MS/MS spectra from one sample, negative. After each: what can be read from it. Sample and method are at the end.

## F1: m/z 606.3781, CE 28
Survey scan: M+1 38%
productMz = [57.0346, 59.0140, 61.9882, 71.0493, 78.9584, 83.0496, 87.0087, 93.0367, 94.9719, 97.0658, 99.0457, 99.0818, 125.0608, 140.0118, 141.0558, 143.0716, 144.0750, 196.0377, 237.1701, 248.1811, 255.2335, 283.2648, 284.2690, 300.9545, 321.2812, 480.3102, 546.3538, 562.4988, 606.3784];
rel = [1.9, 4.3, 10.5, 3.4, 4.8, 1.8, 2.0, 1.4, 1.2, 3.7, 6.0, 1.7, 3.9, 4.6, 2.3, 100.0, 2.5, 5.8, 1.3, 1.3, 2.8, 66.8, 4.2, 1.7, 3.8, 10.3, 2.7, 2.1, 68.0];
annotation = ["", "C2H3O2-", "", "", "O3P-", "", "", "", "", "", "C5H7O2-", "", "", "C2H7NO4P-", "", "C7H11O3-", "", "C5H11NO5P-", "", "", "", "C18H35O2-", "", "", "", "C23H47NO7P-", "", "", "C30H57NO9P- precursor"]
Call: Ion formula C30H57NO9P-; adduct and structure open. Likely class: Glycerophospholipids. Confidence 0.98. Eluted at 6.6 min.

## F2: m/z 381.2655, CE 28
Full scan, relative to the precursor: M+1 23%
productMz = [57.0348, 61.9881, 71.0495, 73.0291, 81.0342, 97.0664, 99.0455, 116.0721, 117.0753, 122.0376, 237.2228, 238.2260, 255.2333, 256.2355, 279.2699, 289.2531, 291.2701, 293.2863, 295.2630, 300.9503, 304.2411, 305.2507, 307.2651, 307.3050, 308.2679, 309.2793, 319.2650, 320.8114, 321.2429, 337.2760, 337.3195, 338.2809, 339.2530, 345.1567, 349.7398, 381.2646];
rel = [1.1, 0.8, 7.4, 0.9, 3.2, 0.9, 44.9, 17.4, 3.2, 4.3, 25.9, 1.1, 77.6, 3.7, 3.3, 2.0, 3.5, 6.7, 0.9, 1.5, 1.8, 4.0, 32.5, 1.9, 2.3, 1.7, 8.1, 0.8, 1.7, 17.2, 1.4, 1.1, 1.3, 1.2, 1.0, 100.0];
annotation = ["", "", "C4H7O-", "", "C5H5O-", "", "C5H7O2-", "", "", "", "C16H29O-", "", "C16H31O2-", "", "C19H35O-", "", "C20H35O-", "C20H37O-", "", "", "", "", "C20H35O2-", "", "", "", "C21H35O2-", "", "", "C21H37O3-", "", "", "", "", "", "C22H37O5- precursor"]
Call: Likely formula C22H38O5 ([M-H]-, ion C22H37O5-). Confidence 0.90. Eluted at 6.7 min.

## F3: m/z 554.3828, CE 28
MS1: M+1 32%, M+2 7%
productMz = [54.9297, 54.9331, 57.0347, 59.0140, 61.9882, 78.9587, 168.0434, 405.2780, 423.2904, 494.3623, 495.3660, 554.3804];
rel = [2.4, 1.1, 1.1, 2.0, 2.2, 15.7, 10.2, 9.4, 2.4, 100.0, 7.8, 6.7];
annotation = ["", "", "", "", "", "O3P-", "C4H11NO4P-", "C21H42O5P-", "", "C25H53NO6P-", "", "C27H57NO8P- precursor"]
Call: Ion formula C27H57NO8P-; adduct and structure open. Likely class: Glycerophospholipids. Confidence 0.98. Eluted at 6.7 min.

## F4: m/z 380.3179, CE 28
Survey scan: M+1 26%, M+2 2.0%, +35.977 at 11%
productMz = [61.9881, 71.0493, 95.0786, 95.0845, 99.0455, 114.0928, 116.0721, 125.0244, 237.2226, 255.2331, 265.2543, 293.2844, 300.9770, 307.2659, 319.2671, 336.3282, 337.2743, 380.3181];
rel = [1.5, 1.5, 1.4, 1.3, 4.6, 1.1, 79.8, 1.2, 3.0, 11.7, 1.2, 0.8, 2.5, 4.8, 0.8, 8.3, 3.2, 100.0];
annotation = ["", "", "", "", "C5H7O2-", "", "C5H10NO2-", "", "", "C16H31O2-", "", "", "", "C20H35O2-", "", "C22H42NO-", "", "C23H42NO3- precursor"]
Call: Likely formula C23H43NO3 ([M-H]-, ion C23H42NO3-). Likely class: Carboxylic acids and derivatives. Confidence 0.99. Eluted at 6.7 min.

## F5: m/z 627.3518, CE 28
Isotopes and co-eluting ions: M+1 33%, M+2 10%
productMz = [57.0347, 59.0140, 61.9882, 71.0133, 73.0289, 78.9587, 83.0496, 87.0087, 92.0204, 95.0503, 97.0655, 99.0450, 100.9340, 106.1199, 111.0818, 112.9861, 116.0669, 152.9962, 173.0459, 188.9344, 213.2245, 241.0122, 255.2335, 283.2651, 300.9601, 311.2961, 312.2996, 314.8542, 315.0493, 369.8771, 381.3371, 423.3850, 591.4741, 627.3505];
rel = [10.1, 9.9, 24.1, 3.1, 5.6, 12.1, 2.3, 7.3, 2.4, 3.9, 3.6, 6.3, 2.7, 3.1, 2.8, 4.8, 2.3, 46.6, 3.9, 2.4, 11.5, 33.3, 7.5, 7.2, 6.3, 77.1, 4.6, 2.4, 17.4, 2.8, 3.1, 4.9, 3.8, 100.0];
annotation = ["C3H5O-", "C2H3O2-", "", "C3H3O2-", "C3H5O2-", "O3P-", "", "C3H3O3-", "", "C6H7O-", "C6H9O-", "C5H7O2-", "", "", "", "", "", "C3H6O5P-", "C7H9O5-", "", "", "C6H10O8P-", "C16H31O2-", "C18H35O2-", "", "C20H39O2-", "", "", "C9H16O10P-", "", "C24H45O3-", "C27H51O3-", "", "C29H56O12P- precursor"]
Call: Lipid: LPI 20:0 (C29H57O12P, [M-H]-). Eluted at 6.7 min.

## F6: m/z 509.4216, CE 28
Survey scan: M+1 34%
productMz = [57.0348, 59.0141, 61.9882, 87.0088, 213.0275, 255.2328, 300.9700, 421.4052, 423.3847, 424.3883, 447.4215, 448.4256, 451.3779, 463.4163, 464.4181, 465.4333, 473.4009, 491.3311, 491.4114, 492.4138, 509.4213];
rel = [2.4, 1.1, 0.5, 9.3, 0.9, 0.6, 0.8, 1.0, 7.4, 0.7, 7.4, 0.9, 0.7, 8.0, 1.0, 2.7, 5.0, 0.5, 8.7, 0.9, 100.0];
annotation = ["C3H5O-", "C2H3O2-", "", "C3H3O3-", "", "C16H31O2-", "", "C28H53O2-", "C27H51O3-", "", "C30H55O2-", "", "", "C30H55O3-", "", "C30H57O3-", "C31H53O3-", "", "C31H55O4-", "", "C31H57O5- precursor"]
Call: Ion formula C31H57O5-; adduct and structure open. Confidence 0.99. Eluted at 6.7 min.

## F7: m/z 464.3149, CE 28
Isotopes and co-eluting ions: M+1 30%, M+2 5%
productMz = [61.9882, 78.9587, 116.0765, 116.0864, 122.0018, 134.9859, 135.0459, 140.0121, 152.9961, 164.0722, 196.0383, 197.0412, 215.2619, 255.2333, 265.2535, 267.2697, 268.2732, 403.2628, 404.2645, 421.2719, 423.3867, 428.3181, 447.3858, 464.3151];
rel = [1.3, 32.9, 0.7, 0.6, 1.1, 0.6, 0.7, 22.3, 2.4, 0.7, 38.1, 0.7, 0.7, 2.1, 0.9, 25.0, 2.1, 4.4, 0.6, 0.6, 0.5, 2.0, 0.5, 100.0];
annotation = ["", "O3P-", "", "", "", "", "", "C2H7NO4P-", "C3H6O5P-", "", "C5H11NO5P-", "", "", "C16H31O2-", "", "C18H35O-", "", "C21H40O5P-", "", "", "", "", "", "C23H47NO6P- precursor"]
Call: Ion formula C23H47NO6P-; adduct and structure open. Likely class: Glycerophospholipids. Confidence 1.00. Eluted at 6.7 min.

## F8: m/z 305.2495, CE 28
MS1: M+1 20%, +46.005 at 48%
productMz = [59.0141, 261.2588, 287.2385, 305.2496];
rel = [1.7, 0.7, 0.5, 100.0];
annotation = ["C2H3O2-", "C19H33-", "C20H31O-", "C20H33O2- precursor"]
Call: Likely formula C20H34O2 ([M-H]-, ion C20H33O2-). Confidence 0.99. Eluted at 6.7 min.

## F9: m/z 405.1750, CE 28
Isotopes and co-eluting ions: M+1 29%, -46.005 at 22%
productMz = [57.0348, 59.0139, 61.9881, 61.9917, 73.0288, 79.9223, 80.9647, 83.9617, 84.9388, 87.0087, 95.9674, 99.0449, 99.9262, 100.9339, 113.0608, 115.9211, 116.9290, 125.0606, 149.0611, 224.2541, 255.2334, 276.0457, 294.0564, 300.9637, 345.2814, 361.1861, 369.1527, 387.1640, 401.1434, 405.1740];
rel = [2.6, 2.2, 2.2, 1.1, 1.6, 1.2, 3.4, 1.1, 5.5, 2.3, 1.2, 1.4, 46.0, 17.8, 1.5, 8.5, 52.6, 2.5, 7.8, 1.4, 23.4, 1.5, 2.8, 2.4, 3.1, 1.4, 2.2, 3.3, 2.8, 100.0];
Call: No annotation. Eluted at 6.7 min.

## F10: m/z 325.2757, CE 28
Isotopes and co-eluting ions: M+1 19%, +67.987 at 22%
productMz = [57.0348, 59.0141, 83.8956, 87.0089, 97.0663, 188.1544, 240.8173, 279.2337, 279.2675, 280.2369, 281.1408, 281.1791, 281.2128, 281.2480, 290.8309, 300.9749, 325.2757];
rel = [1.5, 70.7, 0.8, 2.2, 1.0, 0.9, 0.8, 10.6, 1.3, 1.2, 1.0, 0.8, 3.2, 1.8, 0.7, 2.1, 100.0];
annotation = ["", "C2H3O2-", "", "", "", "", "", "C18H31O2-", "", "", "", "", "C17H29O3-", "", "", "", "C20H37O3- precursor"]
Call: Likely formula C20H38O3 ([M-H]-, ion C20H37O3-). Confidence 0.88. Eluted at 6.7 min.

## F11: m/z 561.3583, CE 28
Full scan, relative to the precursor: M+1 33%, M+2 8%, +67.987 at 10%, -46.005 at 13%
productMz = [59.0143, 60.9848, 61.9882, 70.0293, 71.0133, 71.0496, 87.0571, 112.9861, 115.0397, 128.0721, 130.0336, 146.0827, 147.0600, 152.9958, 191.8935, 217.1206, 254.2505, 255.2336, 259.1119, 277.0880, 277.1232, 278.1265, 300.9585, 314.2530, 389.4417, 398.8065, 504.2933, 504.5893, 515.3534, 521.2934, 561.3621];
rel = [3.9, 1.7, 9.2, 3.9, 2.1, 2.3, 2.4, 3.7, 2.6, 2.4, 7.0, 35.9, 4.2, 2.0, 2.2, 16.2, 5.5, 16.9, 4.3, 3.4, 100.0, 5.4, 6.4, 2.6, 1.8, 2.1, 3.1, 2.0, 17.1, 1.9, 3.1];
annotation = ["", "", "", "", "", "", "", "", "", "", "C5H8NOS-", "C6H12NO3-", "C5H11N2OS-", "", "", "C9H17N2O4-", "", "C16H31O2-", "C11H19N2O3S-", "", "", "", "", "", "", "", "", "", "C27H51N2O5S-", "", "C28H53N2O7S- precursor"]
Call: Ion formula C28H53N2O7S-; adduct and structure open. Confidence 0.91. Eluted at 6.8 min.

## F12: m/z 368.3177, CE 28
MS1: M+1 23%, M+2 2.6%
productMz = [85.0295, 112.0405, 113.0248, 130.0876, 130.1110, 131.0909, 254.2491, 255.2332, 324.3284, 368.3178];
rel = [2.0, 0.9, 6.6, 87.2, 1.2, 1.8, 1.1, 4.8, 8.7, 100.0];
annotation = ["", "", "C5H5O3-", "C6H12NO2-", "", "", "", "C16H31O2-", "C21H42NO-", "C22H42NO3- precursor"]
Call: Likely formula C22H43NO3 ([M-H]-, ion C22H42NO3-). Likely class: Carboxylic acids and derivatives. Confidence 0.99. Eluted at 6.8 min.
Structure candidates for C22H43NO3 [M-H]-, most likely first: Leu-C16:0, CCCCCCCCCCCCCCCC(=O)NC(CC(C)C)C(=O)O 0.30 | N-Palmitoyl isoleucine, CCCCCCCCCCCCCCCC(=O)NC(C(=O)O)C(C)CC 0.12 | other 0.58

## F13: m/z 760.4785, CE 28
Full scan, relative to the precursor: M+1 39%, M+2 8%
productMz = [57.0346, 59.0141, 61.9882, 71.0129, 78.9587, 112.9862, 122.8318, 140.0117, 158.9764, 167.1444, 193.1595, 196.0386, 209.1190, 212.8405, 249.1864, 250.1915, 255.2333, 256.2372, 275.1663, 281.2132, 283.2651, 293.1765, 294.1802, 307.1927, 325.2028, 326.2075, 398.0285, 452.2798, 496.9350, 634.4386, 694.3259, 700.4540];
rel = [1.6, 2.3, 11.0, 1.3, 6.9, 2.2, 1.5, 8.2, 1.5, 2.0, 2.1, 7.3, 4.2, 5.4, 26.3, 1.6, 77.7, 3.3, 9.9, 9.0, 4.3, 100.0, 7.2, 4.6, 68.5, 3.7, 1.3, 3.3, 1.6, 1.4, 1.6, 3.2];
annotation = ["", "", "", "", "O3P-", "", "", "C2H7NO4P-", "", "", "", "C5H11NO5P-", "C12H17O3-", "", "C16H25O2-", "", "C16H31O2-", "", "C17H23O3-", "C17H29O3-", "C18H35O2-", "C17H25O4-", "", "C18H27O4-", "C18H29O5-", "", "", "", "", "", "", ""]
Call: Ion formula C39H71NO11P-; adduct and structure open. Likely class: Glycerophospholipids. Confidence 0.96. Eluted at 6.8 min.

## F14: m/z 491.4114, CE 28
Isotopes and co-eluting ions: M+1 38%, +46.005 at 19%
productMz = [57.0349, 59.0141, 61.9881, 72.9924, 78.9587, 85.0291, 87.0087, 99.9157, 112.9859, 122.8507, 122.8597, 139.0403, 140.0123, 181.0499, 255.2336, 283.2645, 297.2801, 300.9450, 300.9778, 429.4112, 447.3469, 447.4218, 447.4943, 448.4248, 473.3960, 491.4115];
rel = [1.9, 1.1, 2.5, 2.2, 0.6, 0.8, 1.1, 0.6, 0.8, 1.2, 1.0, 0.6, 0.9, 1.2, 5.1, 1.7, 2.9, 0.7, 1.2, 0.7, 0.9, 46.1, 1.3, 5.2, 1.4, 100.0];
annotation = ["C3H5O-", "", "", "C2HO3-", "", "", "", "", "", "", "", "", "", "", "C16H31O2-", "", "C19H37O2-", "", "", "", "", "C30H55O2-", "", "", "", "C31H55O4- precursor"]
Call: Likely formula C31H56O4 ([M-H]-, ion C31H55O4-). Likely class: Fatty Acyls. Confidence 0.95. Eluted at 6.8 min.

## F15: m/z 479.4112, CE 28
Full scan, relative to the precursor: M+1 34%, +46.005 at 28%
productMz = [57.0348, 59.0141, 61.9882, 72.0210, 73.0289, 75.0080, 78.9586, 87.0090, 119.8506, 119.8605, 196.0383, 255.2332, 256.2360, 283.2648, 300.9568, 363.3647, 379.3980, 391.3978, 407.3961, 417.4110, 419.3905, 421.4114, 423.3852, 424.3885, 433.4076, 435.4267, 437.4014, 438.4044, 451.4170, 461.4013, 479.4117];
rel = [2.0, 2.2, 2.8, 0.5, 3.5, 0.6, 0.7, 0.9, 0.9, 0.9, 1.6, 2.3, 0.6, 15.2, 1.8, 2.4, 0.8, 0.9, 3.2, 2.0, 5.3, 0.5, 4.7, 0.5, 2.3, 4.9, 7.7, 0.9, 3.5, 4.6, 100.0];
annotation = ["C3H5O-", "C2H3O2-", "", "", "C3H5O2-", "", "", "C3H3O3-", "", "", "", "C16H31O2-", "", "C18H35O2-", "", "C25H47O-", "", "", "", "C29H53O-", "C28H51O2-", "", "C27H51O3-", "", "C29H53O2-", "", "C28H53O3-", "", "C29H55O3-", "C30H53O3-", "C30H55O4- precursor"]
Call: Ion formula C30H55O4-; adduct and structure open. Confidence 1.00. Eluted at 6.9 min.

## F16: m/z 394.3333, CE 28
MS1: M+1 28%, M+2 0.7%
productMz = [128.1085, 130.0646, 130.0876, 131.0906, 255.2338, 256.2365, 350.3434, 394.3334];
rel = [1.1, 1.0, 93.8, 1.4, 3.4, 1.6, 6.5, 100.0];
annotation = ["", "", "C6H12NO2-", "", "", "", "C23H44NO-", "C24H44NO3- precursor"]
Call: Likely formula C24H45NO3 ([M-H]-, ion C24H44NO3-). Likely class: Carboxylic acids and derivatives. Confidence 0.99. Eluted at 6.9 min.

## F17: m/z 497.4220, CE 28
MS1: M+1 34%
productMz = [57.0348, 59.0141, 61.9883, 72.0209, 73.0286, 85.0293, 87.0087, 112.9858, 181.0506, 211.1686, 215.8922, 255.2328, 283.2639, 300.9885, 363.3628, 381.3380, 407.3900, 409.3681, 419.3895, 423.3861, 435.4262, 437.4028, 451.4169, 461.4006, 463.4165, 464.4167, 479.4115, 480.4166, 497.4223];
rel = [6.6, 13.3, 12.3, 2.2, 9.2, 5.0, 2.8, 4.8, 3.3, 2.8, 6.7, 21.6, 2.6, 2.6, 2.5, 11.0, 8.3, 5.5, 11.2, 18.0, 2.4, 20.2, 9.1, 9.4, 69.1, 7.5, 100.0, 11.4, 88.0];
annotation = ["C3H5O-", "C2H3O2-", "", "", "C3H5O2-", "C4H5O2-", "", "", "", "", "", "C16H31O2-", "", "", "", "C24H45O3-", "C27H51O2-", "C26H49O3-", "C28H51O2-", "C27H51O3-", "", "", "C29H55O3-", "C30H53O3-", "", "", "C30H55O4-", "", "C30H57O5- precursor"]
Call: Ion formula C30H57O5-; adduct and structure open. Confidence 1.00. Eluted at 6.9 min.

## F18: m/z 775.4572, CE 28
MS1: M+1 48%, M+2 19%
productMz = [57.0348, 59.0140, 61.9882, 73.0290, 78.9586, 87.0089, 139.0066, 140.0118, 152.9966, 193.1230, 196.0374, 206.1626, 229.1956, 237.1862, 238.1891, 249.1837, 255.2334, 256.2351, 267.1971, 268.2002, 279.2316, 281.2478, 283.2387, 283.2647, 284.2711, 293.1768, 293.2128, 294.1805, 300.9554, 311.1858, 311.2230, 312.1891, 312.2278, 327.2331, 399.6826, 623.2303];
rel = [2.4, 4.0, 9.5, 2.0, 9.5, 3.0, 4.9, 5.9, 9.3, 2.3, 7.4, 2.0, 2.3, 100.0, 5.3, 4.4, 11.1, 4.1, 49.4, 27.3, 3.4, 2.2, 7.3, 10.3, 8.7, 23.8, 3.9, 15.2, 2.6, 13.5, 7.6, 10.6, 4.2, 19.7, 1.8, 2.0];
annotation = ["", "C2H3O2-", "", "", "O3P-", "", "", "", "C3H6O5P-", "", "", "", "", "C15H25O2-", "", "", "C16H31O2-", "", "C16H27O3-", "", "", "", "", "C18H35O2-", "", "C17H25O4-", "", "", "", "C17H27O5-", "C18H31O4-", "C24H24-•", "", "C22H31O2-", "", ""]
Call: Fragments are those of a phosphatidylglycerol (or its isomer BMP). Mass fits PG 15:2_22:6, C43H69O10P, as [M-H]-. Eluted at 6.9 min.

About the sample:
Organism or sample type: Mus musculus
Instrument: Thermo Q Exactive HF hybrid Orbitrap
Medium: standard chow diet
Material: liver
Title: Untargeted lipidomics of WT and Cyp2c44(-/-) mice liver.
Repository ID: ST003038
